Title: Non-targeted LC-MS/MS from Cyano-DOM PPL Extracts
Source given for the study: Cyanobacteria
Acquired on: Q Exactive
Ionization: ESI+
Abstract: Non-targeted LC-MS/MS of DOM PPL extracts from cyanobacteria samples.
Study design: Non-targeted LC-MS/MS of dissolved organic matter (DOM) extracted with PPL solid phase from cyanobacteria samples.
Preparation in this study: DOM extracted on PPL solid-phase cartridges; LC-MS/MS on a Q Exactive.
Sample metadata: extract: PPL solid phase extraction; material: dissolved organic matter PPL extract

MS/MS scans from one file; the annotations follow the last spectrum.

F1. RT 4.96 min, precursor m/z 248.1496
**over 10%** 71.0492 [C4H7O+] 75.0441 [C3H7O2+] 97.0651 [C6H9O+] 101.0601 [C5H9O2+] 111.0807 [C7H11O+] 113.0599 [C6H9O2+] 115.0757 [C6H11O2+] 117.0548 [C5H9O3+] 231.0462 231.1229 [C11H19O5+]
F2. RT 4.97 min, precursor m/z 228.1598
**over 10%** 85.0649 [C5H9O+] 109.0651 [C7H9O+] 113.0599 [C6H9O2+] 135.0804 [C9H11O+] 147.1169 [C11H15+] 151.1118 [C10H15O+] 175.1116 [C12H15O+] 193.1222 [C12H17O2+] 211.1329 [C12H19O3+]
**up to 10%** 163.9648
F3. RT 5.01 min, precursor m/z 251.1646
**over 10%** 195.1013 [C11H15O3+] 233.1539 [C15H21O2+] 251.1642 [precursor]
**up to 10%** 59.0493 [C3H7O+] 81.0700 [C6H9+] 85.0649 [C5H9O+] 95.0858 [C7H11+] 107.0858 [C8H11+] 109.1014 [C8H13+] 123.0805 [C8H11O+]
F4. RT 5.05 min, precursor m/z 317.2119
**over 10%** 81.0700 [C6H9+] 93.0701 [C7H9+] 95.0857 [C7H11+] 107.0857 [C8H11+] 109.1013 [C8H13+] 119.0855 [C9H11+] 145.1014 [C11H13+] 150.0912 299.2010 [C20H27O2+] 317.2117 [precursor]
F5. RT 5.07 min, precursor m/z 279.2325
**over 10%** 69.0699 [C5H9+] 81.0700 [C6H9+] 93.0702 [C7H9+] 95.0858 [C7H11+] 107.0858 [C8H11+] 109.1014 [C8H13+] 121.1013 [C9H13+] 125.0962 [C8H13O+] 149.0233 279.2322 [precursor]
F6. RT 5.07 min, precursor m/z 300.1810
**over 10%** 181.0857 [C10H13O3+] 223.1329 [C13H19O3+] 225.1121 [C12H17O4+] 265.1435 [C15H21O4+] 283.1539 [C15H23O5+]
**up to 10%** 74.0964 113.0598 [C6H9O2+] 181.1218 [C11H17O2+] 207.1015 [C12H15O3+] 247.1327 [C15H19O3+]
F7. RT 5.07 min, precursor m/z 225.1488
**over 10%** 109.1014 [C8H13+] 121.1012 [C9H13+] 127.1117 [C8H15O+] 161.1324 [C12H17+] 207.1378 [C13H19O2+]
**up to 10%** 69.0698 [C5H9+] 107.0858 [C8H11+] 149.0961 [C10H13O+] 165.1273 [C11H17O+] 225.1495 [precursor]
F8. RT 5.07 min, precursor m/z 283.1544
**over 10%** 95.0857 [C7H11+] 107.0858 [C8H11+] 109.1014 [C8H13+] 111.0806 [C7H11O+] 113.0599 [C6H9O2+] 123.0805 [C8H11O+] 181.0858 [C10H13O3+] 223.1328 [C13H19O3+] 265.1433 [C15H21O4+] 283.1540 [precursor]
F9. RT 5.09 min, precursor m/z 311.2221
**over 10%** 71.0491 [C4H7O+] 105.0701 [C8H9+] 107.0858 [C8H11+] 109.1013 [C8H13+] 123.0805 [C8H11O+] 125.0961 [C8H13O+] 193.1584 [C13H21O+] 211.1690 [C13H23O2+] 275.2003 [C18H27O2+] 293.2108 [C18H29O3+]
F10. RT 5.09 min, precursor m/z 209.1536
**over 10%** 109.1014 [C8H13+] 149.1324 [C11H17+] 191.1427 [C13H19O+]
**up to 10%** 67.0542 [C5H7+] 69.0698 [C5H9+] 107.0858 [C8H11+] 121.1012 [C9H13+] 127.1117 [C8H15O+] 151.1117 [C10H15O+] 209.1531 [precursor]
F11. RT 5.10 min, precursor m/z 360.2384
**over 10%** 74.0965 95.0858 [C7H11+] 97.0651 [C6H9O+] 99.0442 [C5H7O2+] 109.1014 [C8H13+] 113.0600 [C6H9O2+] 123.0805 [C8H11O+] 185.0806 [C9H13O4+] 307.1905 [C18H27O4+] 325.2016 [C18H29O5+]
F12. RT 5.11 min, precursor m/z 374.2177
**over 10%** 74.0965 97.0651 [C6H9O+] 99.0442 [C5H7O2+] 109.0651 [C7H9O+] 111.0807 [C7H11O+] 113.0598 [C6H9O2+] 123.0806 [C8H11O+] 151.0752 [C9H11O2+] 169.0859 [C9H13O3+] 321.1701 [C18H25O5+]

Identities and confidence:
F1 (248.1496): Ion formula C11H22NO5+; adduct and structure open.
F2 (228.1598): Ion formula C12H22NO3+; adduct and structure open.
F3 (251.1646): Ion formula C15H23O3+; adduct and structure open.
F4 (317.2119): Ion formula C20H29O3+; adduct and structure open.
Ranked candidates for C20H28O3 [M+H]+: 15% CC(C=C=C1C(C)(C)CC(O)CC1(C)O)=CC=CC(C)=CC=O; 12% hydroxyretinoate, CC(C=CC1=C(C)C(O)CCC1(C)C)=CC=CC(C)=CC(=O)O; 7% 5,6-epoxyretinoate, CC(C=CC12OC1(C)CCCC2(C)C)=CC=CC(C)=CC(=O)O; 66% none of these
F5 (279.2325): Ion formula C18H31O2+; adduct and structure open.
F6 (300.1810): Ion formula C15H26NO5+; adduct and structure open.
F7 (225.1488): Likely formula C13H20O3 ([M+H]+, ion C13H21O3+).
F8 (283.1544): Ion formula C15H23O5+; adduct and structure open.
F9 (311.2221): Ion formula C18H31O4+; adduct and structure open.
F10 (209.1536): Ion formula C13H21O2+; adduct and structure open.
F11 (360.2384): Ion formula C18H34NO6+; adduct and structure open.
F12 (374.2177): Ion formula C18H32NO7+; adduct and structure open.
